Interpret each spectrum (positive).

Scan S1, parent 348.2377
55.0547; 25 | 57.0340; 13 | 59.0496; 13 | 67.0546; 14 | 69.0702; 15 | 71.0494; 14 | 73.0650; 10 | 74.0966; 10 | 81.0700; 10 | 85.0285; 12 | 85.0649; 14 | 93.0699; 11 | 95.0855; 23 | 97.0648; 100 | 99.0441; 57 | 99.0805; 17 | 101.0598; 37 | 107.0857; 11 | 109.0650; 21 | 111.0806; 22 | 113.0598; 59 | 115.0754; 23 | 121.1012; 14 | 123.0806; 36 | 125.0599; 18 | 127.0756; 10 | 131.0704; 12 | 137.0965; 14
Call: Tentative composition C17H34NO6+. This ion alone may not settle the call. Confidence 0.76. RT 3.5 min.
Peak formulas, by exact mass: 137.0965 C9H13O+; 131.0704 C6H11O3+; 127.0756 C7H11O2+; 125.0599 C7H9O2+; 115.0754 C6H11O2+; 113.0598 C6H9O2+; 111.0806 C7H11O+; 109.0650 C7H9O+; 107.0857 C8H11+; 101.0598 C5H9O2+; 99.0805 C6H11O+; 99.0441 C5H7O2+; 97.0648 C6H9O+; 95.0855 C7H11+; 93.0699 C7H9+; 85.0649 C5H9O+; 85.0285 C4H5O2+; 81.0700 C6H9+; 74.0966 C4H12N+; 73.0650 C4H9O+; 71.0494 C4H7O+; 69.0702 C5H9+; 67.0546 C5H7+; 59.0496 C3H7O+; 57.0340 C3H5O+; 55.0547 C4H7+

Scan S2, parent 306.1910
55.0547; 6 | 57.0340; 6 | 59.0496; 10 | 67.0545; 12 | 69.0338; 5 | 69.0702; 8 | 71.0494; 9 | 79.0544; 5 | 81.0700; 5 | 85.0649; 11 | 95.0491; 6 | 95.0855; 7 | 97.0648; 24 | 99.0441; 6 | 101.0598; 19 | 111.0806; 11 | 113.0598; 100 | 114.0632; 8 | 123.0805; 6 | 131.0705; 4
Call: C14H28NO6+; most likely C14H24O6 as [M+NH4]+. No structure assigned. Confidence 0.97. RT 3.5 min.
Peak formulas, by exact mass: 131.0705 C6H11O3+; 113.0598 C6H9O2+; 111.0806 C7H11O+; 101.0598 C5H9O2+; 99.0441 C5H7O2+; 97.0648 C6H9O+; 95.0855 C7H11+; 95.0491 C6H7O+; 85.0649 C5H9O+; 81.0700 C6H9+; 79.0544 C6H7+; 71.0494 C4H7O+; 69.0702 C5H9+; 69.0338 C4H5O+; 67.0545 C5H7+; 59.0496 C3H7O+; 57.0340 C3H5O+; 55.0547 C4H7+

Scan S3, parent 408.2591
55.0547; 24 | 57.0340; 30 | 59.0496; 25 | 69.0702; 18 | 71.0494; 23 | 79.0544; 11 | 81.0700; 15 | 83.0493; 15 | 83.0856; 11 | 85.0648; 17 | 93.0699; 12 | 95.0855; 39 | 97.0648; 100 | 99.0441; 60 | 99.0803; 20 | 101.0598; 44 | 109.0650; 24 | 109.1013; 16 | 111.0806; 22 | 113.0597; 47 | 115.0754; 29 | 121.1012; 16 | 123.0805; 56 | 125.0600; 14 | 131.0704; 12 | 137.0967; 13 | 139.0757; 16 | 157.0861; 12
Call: C19H38NO8+; most likely C19H34O8 as [M+NH4]+. No structure assigned. Confidence 0.96. RT 3.5 min.
Peak formulas, by exact mass: 157.0861 C8H13O3+; 139.0757 C8H11O2+; 137.0967 C9H13O+; 131.0704 C6H11O3+; 125.0600 C7H9O2+; 115.0754 C6H11O2+; 113.0597 C6H9O2+; 111.0806 C7H11O+; 109.1013 C8H13+; 109.0650 C7H9O+; 101.0598 C5H9O2+; 99.0803 C6H11O+; 99.0441 C5H7O2+; 97.0648 C6H9O+; 95.0855 C7H11+; 93.0699 C7H9+; 85.0648 C5H9O+; 83.0856 C6H11+; 83.0493 C5H7O+; 81.0700 C6H9+; 79.0544 C6H7+; 71.0494 C4H7O+; 69.0702 C5H9+; 59.0496 C3H7O+; 57.0340 C3H5O+; 55.0547 C4H7+

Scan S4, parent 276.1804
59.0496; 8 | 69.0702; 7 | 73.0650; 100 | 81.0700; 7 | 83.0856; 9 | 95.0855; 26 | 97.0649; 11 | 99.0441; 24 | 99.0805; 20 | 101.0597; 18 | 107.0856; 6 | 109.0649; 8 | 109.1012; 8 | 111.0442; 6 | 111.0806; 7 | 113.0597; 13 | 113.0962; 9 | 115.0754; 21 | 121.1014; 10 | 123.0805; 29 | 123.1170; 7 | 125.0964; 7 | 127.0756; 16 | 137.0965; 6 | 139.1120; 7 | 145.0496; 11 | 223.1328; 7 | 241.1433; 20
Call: Ion formula C13H26NO5+; adduct and structure open. Confidence 0.94. RT 3.5 min.
Peak formulas, by exact mass: 241.1433 C13H21O4+ loss of H2O + NH3; 223.1328 C13H19O3+ loss of 2 H2O + NH3; 145.0496 C6H9O4+; 139.1120 C9H15O+; 137.0965 C9H13O+; 127.0756 C7H11O2+; 125.0964 C8H13O+; 123.1170 C9H15+; 115.0754 C6H11O2+; 113.0962 C7H13O+; 113.0597 C6H9O2+; 111.0806 C7H11O+; 111.0442 C6H7O2+; 109.1012 C8H13+; 109.0649 C7H9O+; 107.0856 C8H11+; 101.0597 C5H9O2+; 99.0805 C6H11O+; 99.0441 C5H7O2+; 97.0649 C6H9O+; 95.0855 C7H11+; 83.0856 C6H11+; 81.0700 C6H9+; 73.0650 C4H9O+; 69.0702 C5H9+; 59.0496 C3H7O+

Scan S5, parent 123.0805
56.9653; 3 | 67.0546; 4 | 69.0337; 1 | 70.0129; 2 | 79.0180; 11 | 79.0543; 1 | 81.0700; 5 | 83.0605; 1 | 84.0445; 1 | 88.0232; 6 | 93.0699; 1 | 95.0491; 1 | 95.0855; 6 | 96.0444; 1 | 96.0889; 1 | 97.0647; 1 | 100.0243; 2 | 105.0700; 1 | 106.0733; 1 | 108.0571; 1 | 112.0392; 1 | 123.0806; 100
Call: C8H11O+; most likely C8H10O as [M+H]+. No structure assigned. Confidence 0.96. RT 3.6 min.
Peak formulas, by exact mass: 105.0700 C8H9+ loss of H2O; 97.0647 C6H9O+ loss of C2H2; 95.0855 C7H11+ loss of CO; 95.0491 C6H7O+ loss of C2H4; 93.0699 C7H9+ loss of CH2O; 81.0700 C6H9+ loss of C2H2O; 79.0543 C6H7+ loss of C2H4O; 79.0180 C5H3O+ loss of C3H8; 69.0337 C4H5O+ loss of C4H6; 67.0546 C5H7+ loss of C3H4O

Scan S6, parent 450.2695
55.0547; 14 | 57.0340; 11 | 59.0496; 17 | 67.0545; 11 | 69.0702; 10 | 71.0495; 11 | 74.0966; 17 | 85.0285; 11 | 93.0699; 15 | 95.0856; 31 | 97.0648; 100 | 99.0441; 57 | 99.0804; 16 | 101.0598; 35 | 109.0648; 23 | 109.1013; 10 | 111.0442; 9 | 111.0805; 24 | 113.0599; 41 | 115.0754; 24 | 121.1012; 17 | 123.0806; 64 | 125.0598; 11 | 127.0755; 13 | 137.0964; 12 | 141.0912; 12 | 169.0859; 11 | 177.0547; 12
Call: C21H40NO9+; most likely C21H36O9 as [M+NH4]+. No structure assigned. Confidence 0.96. RT 3.6 min.
Peak formulas, by exact mass: 177.0547 C10H9O3+; 169.0859 C9H13O3+; 141.0912 C8H13O2+; 137.0964 C9H13O+; 127.0755 C7H11O2+; 125.0598 C7H9O2+; 115.0754 C6H11O2+; 113.0599 C6H9O2+; 111.0805 C7H11O+; 111.0442 C6H7O2+; 109.1013 C8H13+; 109.0648 C7H9O+; 101.0598 C5H9O2+; 99.0804 C6H11O+; 99.0441 C5H7O2+; 97.0648 C6H9O+; 95.0856 C7H11+; 93.0699 C7H9+; 85.0285 C4H5O2+; 71.0495 C4H7O+; 69.0702 C5H9+; 67.0545 C5H7+; 59.0496 C3H7O+; 57.0340 C3H5O+; 55.0547 C4H7+

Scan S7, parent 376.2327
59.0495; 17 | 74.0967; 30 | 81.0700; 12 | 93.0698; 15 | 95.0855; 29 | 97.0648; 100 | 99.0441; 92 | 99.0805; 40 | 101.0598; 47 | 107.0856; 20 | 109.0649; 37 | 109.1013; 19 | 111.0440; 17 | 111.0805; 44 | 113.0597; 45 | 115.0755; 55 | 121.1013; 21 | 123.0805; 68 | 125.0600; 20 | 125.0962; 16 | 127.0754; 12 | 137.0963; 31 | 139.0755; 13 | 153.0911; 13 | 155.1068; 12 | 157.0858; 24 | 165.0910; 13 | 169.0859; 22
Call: Ion formula C18H34NO7+; adduct and structure open. Confidence 0.98. RT 3.6 min.
Peak formulas, by exact mass: 169.0859 C9H13O3+; 165.0910 C10H13O2+; 157.0858 C8H13O3+; 155.1068 C9H15O2+; 153.0911 C9H13O2+; 139.0755 C8H11O2+; 137.0963 C9H13O+; 127.0754 C7H11O2+; 125.0962 C8H13O+; 125.0600 C7H9O2+; 115.0755 C6H11O2+; 113.0597 C6H9O2+; 111.0805 C7H11O+; 111.0440 C6H7O2+; 109.1013 C8H13+; 109.0649 C7H9O+; 107.0856 C8H11+; 101.0598 C5H9O2+; 99.0805 C6H11O+; 99.0441 C5H7O2+; 97.0648 C6H9O+; 95.0855 C7H11+; 93.0698 C7H9+; 81.0700 C6H9+; 59.0495 C3H7O+

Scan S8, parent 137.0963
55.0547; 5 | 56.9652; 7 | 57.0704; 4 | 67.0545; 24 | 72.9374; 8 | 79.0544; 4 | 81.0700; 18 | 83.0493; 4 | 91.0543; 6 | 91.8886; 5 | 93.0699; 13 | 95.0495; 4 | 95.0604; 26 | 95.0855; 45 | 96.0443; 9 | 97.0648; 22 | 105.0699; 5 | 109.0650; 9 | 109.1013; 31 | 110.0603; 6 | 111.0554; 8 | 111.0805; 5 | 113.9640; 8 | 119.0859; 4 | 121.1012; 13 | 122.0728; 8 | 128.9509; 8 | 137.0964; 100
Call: Ion formula C9H13O+; adduct and structure open. Confidence 1.00. RT 3.6 min.
Peak formulas, by exact mass: 137.0964 C9H13O+ precursor; 122.0728 C8H10O+•; 119.0859 C9H11+ loss of H2O; 111.0805 C7H11O+ loss of C2H2; 109.1013 C8H13+ loss of CO; 109.0650 C7H9O+ loss of C2H4; 105.0699 C8H9+ loss of CH4O; 97.0648 C6H9O+ loss of C3H4; 95.0855 C7H11+ loss of C2H2O; 95.0495 C6H7O+ loss of C3H6; 93.0699 C7H9+ loss of C2H4O; 91.0543 C7H7+ loss of C2H6O; 83.0493 C5H7O+ loss of C4H6; 81.0700 C6H9+ loss of C3H4O; 79.0544 C6H7+ loss of C3H6O; 67.0545 C5H7+ loss of C4H6O; 57.0704 C4H9+ loss of C5H4O; 55.0547 C4H7+ loss of C5H6O

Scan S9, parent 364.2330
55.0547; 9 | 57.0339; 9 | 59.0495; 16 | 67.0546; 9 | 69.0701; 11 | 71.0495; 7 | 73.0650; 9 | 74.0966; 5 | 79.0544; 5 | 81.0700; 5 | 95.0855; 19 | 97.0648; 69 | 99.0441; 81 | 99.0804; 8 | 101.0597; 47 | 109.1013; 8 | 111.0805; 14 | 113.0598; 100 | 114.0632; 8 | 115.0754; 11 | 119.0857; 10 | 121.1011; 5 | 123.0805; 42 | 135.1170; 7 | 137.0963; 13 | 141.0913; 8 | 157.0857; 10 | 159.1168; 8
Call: C17H34NO7+; most likely C17H30O7 as [M+NH4]+. No structure assigned. Confidence 0.96. RT 3.6 min.
Peak formulas, by exact mass: 159.1168 C12H15+; 157.0857 C8H13O3+; 141.0913 C8H13O2+; 137.0963 C9H13O+; 135.1170 C10H15+; 119.0857 C9H11+; 115.0754 C6H11O2+; 113.0598 C6H9O2+; 111.0805 C7H11O+; 109.1013 C8H13+; 101.0597 C5H9O2+; 99.0804 C6H11O+; 99.0441 C5H7O2+; 97.0648 C6H9O+; 95.0855 C7H11+; 81.0700 C6H9+; 79.0544 C6H7+; 73.0650 C4H9O+; 71.0495 C4H7O+; 69.0701 C5H9+; 67.0546 C5H7+; 59.0495 C3H7O+; 57.0339 C3H5O+; 55.0547 C4H7+

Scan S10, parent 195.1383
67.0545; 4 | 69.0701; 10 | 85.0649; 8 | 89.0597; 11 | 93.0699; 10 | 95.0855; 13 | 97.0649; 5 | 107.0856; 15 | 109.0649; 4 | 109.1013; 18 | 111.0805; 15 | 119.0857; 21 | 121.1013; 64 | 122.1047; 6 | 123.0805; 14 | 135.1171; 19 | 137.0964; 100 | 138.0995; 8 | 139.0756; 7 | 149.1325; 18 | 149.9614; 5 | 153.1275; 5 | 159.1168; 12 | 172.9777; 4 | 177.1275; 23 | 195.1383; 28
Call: Ion formula C12H19O2+; adduct and structure open. Confidence 1.00. RT 3.6 min.
Peak formulas, by exact mass: 195.1383 C12H19O2+ precursor; 177.1275 C12H17O+ loss of H2O; 159.1168 C12H15+ loss of 2 H2O; 153.1275 C10H17O+ loss of C2H2O; 149.1325 C11H17+ loss of CH2O2; 139.0756 C8H11O2+ loss of C4H8; 137.0964 C9H13O+ loss of C3H6O; 135.1171 C10H15+ loss of C2H4O2; 119.0857 C9H11+ loss of C3H8O2; 111.0805 C7H11O+ loss of C5H8O; 109.1013 C8H13+ loss of C4H6O2; 109.0649 C7H9O+ loss of C5H10O; 107.0856 C8H11+ loss of C4H8O2; 97.0649 C6H9O+ loss of C6H10O; 95.0855 C7H11+; 93.0699 C7H9+; 85.0649 C5H9O+; 69.0701 C5H9+; 67.0545 C5H7+

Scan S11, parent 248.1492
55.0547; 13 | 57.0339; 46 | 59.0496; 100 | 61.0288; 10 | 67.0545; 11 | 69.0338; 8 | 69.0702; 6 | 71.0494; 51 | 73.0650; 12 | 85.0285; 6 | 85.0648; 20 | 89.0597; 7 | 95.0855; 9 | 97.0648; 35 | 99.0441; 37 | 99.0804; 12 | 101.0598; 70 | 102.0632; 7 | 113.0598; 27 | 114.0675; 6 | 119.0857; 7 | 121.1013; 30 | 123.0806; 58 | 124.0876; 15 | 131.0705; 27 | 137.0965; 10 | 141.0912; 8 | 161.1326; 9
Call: C11H22NO5+; most likely C11H18O5 as [M+NH4]+. No structure assigned. Confidence 0.90. RT 3.6 min.
Peak formulas, by exact mass: 141.0912 C8H13O2+; 137.0965 C9H13O+; 131.0705 C6H11O3+; 119.0857 C9H11+; 113.0598 C6H9O2+; 101.0598 C5H9O2+; 99.0804 C6H11O+; 99.0441 C5H7O2+; 97.0648 C6H9O+; 95.0855 C7H11+; 89.0597 C4H9O2+; 85.0648 C5H9O+; 85.0285 C4H5O2+; 73.0650 C4H9O+; 71.0494 C4H7O+; 69.0702 C5H9+; 69.0338 C4H5O+; 67.0545 C5H7+; 61.0288 C2H5O2+; 59.0496 C3H7O+; 57.0339 C3H5O+; 55.0547 C4H7+

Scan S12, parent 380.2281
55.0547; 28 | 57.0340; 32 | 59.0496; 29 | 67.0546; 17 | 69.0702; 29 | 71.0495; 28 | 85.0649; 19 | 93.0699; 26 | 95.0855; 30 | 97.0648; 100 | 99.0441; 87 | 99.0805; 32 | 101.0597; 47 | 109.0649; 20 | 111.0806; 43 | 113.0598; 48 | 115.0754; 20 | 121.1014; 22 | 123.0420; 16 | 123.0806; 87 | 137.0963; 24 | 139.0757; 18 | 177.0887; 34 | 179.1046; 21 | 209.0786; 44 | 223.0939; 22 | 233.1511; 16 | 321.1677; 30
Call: C17H34NO8+; most likely C17H30O8 as [M+NH4]+. No structure assigned. Confidence 0.94. RT 3.7 min.
Peak formulas, by exact mass: 139.0757 C8H11O2+; 137.0963 C9H13O+; 115.0754 C6H11O2+; 113.0598 C6H9O2+; 111.0806 C7H11O+; 109.0649 C7H9O+; 101.0597 C5H9O2+; 99.0805 C6H11O+; 99.0441 C5H7O2+; 97.0648 C6H9O+; 95.0855 C7H11+; 93.0699 C7H9+; 85.0649 C5H9O+; 71.0495 C4H7O+; 69.0702 C5H9+; 67.0546 C5H7+; 59.0496 C3H7O+; 57.0340 C3H5O+; 55.0547 C4H7+

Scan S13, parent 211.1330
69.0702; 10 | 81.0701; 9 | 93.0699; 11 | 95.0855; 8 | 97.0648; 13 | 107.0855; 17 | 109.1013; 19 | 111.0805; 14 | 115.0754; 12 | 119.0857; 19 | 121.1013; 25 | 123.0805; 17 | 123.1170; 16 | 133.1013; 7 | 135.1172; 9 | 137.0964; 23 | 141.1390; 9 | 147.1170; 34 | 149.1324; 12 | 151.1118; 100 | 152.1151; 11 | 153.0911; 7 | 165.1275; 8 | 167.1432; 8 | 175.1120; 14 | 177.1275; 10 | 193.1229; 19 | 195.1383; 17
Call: Ion formula C12H19O3+; adduct and structure open. Confidence 1.00. RT 3.7 min.
Peak formulas, by exact mass: 193.1229 C12H17O2+ loss of H2O; 175.1120 C12H15O+ loss of 2 H2O; 167.1432 C11H19O+ loss of CO2; 165.1275 C11H17O+ loss of CH2O2; 153.0911 C9H13O2+ loss of C3H6O; 151.1118 C10H15O+ loss of C2H4O2; 149.1324 C11H17+ loss of CH2O3; 147.1170 C11H15+ loss of CH2O2 + H2O; 137.0964 C9H13O+ loss of C3H6O2; 135.1172 C10H15+ loss of C2H4O3; 133.1013 C10H13+ loss of C2H6O3; 123.1170 C9H15+ loss of C3H4O3; 119.0857 C9H11+ loss of C3H8O3; 115.0754 C6H11O2+ loss of C6H8O; 111.0805 C7H11O+; 109.1013 C8H13+; 107.0855 C8H11+; 97.0648 C6H9O+; 95.0855 C7H11+; 93.0699 C7H9+; 81.0701 C6H9+; 69.0702 C5H9+

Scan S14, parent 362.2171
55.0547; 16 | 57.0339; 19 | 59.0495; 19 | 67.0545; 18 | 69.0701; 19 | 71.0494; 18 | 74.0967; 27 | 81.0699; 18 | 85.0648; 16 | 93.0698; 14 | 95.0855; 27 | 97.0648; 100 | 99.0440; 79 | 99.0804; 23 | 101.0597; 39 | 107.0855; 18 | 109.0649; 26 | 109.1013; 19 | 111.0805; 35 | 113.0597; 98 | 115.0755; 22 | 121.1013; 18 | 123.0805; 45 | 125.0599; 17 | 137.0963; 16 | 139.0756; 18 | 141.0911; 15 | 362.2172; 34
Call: Ion formula C17H32NO7+; adduct and structure open. Confidence 0.98. RT 3.7 min.
Peak formulas, by exact mass: 362.2172 C17H32NO7+ precursor; 141.0911 C8H13O2+; 139.0756 C8H11O2+; 137.0963 C9H13O+; 125.0599 C7H9O2+; 115.0755 C6H11O2+; 113.0597 C6H9O2+; 111.0805 C7H11O+; 109.1013 C8H13+; 109.0649 C7H9O+; 107.0855 C8H11+; 101.0597 C5H9O2+; 99.0804 C6H11O+; 99.0440 C5H7O2+; 97.0648 C6H9O+; 95.0855 C7H11+; 93.0698 C7H9+; 85.0648 C5H9O+; 81.0699 C6H9+; 71.0494 C4H7O+; 69.0701 C5H9+; 67.0545 C5H7+; 59.0495 C3H7O+; 57.0339 C3H5O+; 55.0547 C4H7+

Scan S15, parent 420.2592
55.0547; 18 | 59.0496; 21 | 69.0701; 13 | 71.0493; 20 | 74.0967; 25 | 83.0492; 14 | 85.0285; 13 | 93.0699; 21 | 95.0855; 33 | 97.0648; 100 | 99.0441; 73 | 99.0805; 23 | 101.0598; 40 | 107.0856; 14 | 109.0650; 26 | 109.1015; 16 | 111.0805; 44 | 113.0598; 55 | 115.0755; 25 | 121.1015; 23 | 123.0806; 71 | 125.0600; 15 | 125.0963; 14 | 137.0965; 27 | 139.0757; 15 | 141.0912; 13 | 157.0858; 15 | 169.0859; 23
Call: Ion formula C20H38NO8+; adduct and structure open. Confidence 0.94. RT 3.7 min.
Peak formulas, by exact mass: 169.0859 C9H13O3+; 157.0858 C8H13O3+; 141.0912 C8H13O2+; 139.0757 C8H11O2+; 137.0965 C9H13O+; 125.0963 C8H13O+; 125.0600 C7H9O2+; 115.0755 C6H11O2+; 113.0598 C6H9O2+; 111.0805 C7H11O+; 109.1015 C8H13+; 109.0650 C7H9O+; 107.0856 C8H11+; 101.0598 C5H9O2+; 99.0805 C6H11O+; 99.0441 C5H7O2+; 97.0648 C6H9O+; 95.0855 C7H11+; 93.0699 C7H9+; 85.0285 C4H5O2+; 83.0492 C5H7O+; 71.0493 C4H7O+; 69.0701 C5H9+; 59.0496 C3H7O+; 55.0547 C4H7+

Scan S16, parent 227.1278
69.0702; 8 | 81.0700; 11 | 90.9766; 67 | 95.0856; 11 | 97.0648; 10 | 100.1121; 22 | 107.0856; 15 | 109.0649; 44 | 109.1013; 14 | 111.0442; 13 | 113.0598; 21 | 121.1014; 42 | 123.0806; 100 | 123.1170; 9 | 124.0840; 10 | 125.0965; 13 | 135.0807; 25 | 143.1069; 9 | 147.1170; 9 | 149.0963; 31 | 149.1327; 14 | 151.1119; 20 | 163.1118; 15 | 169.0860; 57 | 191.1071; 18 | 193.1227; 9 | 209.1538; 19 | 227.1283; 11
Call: Ion formula C12H19O4+; adduct and structure open. Confidence 0.99. RT 3.7 min.
Peak formulas, by exact mass: 227.1283 C12H19O4+ precursor; 191.1071 C12H15O2+ loss of 2 H2O; 169.0860 C9H13O3+ loss of C3H6O; 163.1118 C11H15O+ loss of CH2O2 + H2O; 151.1119 C10H15O+ loss of C2H4O3; 149.1327 C11H17+ loss of CH2O4; 149.0963 C10H13O+ loss of C2H6O3; 147.1170 C11H15+ loss of CH4O4; 143.1069 C8H15O2+ loss of C4H4O2; 135.0807 C9H11O+ loss of C3H8O3; 125.0965 C8H13O+; 123.1170 C9H15+; 113.0598 C6H9O2+; 111.0442 C6H7O2+; 109.1013 C8H13+; 109.0649 C7H9O+; 107.0856 C8H11+; 97.0648 C6H9O+; 95.0856 C7H11+; 81.0700 C6H9+; 69.0702 C5H9+

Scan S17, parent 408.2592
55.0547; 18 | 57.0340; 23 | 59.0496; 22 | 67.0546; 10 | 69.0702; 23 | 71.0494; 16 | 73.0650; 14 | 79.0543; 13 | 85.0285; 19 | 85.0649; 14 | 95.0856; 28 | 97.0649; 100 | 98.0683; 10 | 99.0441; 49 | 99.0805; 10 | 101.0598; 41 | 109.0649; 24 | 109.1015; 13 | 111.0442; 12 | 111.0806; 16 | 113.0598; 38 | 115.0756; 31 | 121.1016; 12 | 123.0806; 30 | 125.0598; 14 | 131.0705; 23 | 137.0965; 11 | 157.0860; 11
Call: C19H38NO8+; most likely C19H34O8 as [M+NH4]+. No structure assigned. Confidence 0.96. RT 3.7 min.
Peak formulas, by exact mass: 157.0860 C8H13O3+; 137.0965 C9H13O+; 131.0705 C6H11O3+; 125.0598 C7H9O2+; 115.0756 C6H11O2+; 113.0598 C6H9O2+; 111.0806 C7H11O+; 111.0442 C6H7O2+; 109.1015 C8H13+; 109.0649 C7H9O+; 101.0598 C5H9O2+; 99.0805 C6H11O+; 99.0441 C5H7O2+; 97.0649 C6H9O+; 95.0856 C7H11+; 85.0649 C5H9O+; 85.0285 C4H5O2+; 79.0543 C6H7+; 73.0650 C4H9O+; 71.0494 C4H7O+; 69.0702 C5H9+; 67.0546 C5H7+; 59.0496 C3H7O+; 57.0340 C3H5O+; 55.0547 C4H7+

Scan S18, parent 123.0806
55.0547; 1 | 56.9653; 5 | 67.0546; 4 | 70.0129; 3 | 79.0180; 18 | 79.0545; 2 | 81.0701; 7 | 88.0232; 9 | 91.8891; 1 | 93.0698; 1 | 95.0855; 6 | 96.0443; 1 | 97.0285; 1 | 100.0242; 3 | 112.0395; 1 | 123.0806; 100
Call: C8H11O+; most likely C8H10O as [M+H]+. No structure assigned. Confidence 0.97. RT 3.7 min.
Peak formulas, by exact mass: 95.0855 C7H11+ loss of CO; 93.0698 C7H9+ loss of CH2O; 81.0701 C6H9+ loss of C2H2O; 79.0545 C6H7+ loss of C2H4O; 79.0180 C5H3O+ loss of C3H8; 67.0546 C5H7+ loss of C3H4O; 55.0547 C4H7+ loss of C4H4O

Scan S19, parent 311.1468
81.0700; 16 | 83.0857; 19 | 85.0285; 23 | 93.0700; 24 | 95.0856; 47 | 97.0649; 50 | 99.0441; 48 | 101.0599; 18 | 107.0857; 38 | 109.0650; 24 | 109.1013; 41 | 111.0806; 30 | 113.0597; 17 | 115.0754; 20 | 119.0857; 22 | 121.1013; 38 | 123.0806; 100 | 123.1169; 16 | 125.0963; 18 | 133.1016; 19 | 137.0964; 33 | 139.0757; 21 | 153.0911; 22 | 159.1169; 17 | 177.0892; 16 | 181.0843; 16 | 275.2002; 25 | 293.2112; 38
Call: Ion formula C14H24NaO6+; adduct and structure open. This ion alone may not settle the call. Confidence 0.96. RT 3.8 min.
Peak formulas, by exact mass: 181.0843 C8H14NaO3+; 177.0892 C9H14NaO2+; 159.1169 C12H15+; 153.0911 C9H13O2+; 139.0757 C8H11O2+; 137.0964 C9H13O+; 133.1016 C10H13+; 125.0963 C8H13O+; 123.1169 C9H15+; 119.0857 C9H11+; 115.0754 C6H11O2+; 113.0597 C6H9O2+; 111.0806 C7H11O+; 109.1013 C8H13+; 109.0650 C7H9O+; 107.0857 C8H11+; 101.0599 C5H9O2+; 99.0441 C5H7O2+; 97.0649 C6H9O+; 95.0856 C7H11+; 93.0700 C7H9+; 85.0285 C4H5O2+; 83.0857 C6H11+; 81.0700 C6H9+

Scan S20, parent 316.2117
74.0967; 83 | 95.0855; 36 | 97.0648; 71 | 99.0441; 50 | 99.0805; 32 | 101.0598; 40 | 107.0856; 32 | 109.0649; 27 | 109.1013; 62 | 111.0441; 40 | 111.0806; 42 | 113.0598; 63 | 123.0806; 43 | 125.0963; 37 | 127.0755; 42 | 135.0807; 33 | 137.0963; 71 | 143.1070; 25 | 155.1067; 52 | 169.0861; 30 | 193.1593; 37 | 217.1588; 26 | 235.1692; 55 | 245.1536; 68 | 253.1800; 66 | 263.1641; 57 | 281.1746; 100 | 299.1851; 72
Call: Ion formula C16H30NO5+; adduct and structure open. Confidence 1.00. RT 3.8 min.
Peak formulas, by exact mass: 299.1851 C16H27O5+ loss of NH3; 281.1746 C16H25O4+ loss of H2O + NH3; 263.1641 C16H23O3+ loss of 2 H2O + NH3; 253.1800 C15H25O3+ loss of CH5NO2; 245.1536 C16H21O2+ loss of H9NO3; 235.1692 C15H23O2+ loss of CH7NO3; 217.1588 C15H21O+ loss of CH9NO4; 193.1593 C13H21O+; 169.0861 C9H13O3+; 155.1067 C9H15O2+; 143.1070 C8H15O2+; 137.0963 C9H13O+; 135.0807 C9H11O+; 127.0755 C7H11O2+; 125.0963 C8H13O+; 113.0598 C6H9O2+; 111.0806 C7H11O+; 111.0441 C6H7O2+; 109.1013 C8H13+; 109.0649 C7H9O+; 107.0856 C8H11+; 101.0598 C5H9O2+; 99.0805 C6H11O+; 99.0441 C5H7O2+; 97.0648 C6H9O+; 95.0855 C7H11+

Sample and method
Species: Mus musculus
Mass spectrometer: Q Exactive
Run details: treatment: mono-colonized with Klebsiella sp; material: feces
Project: Mono-Colonized GF Reporter Mice
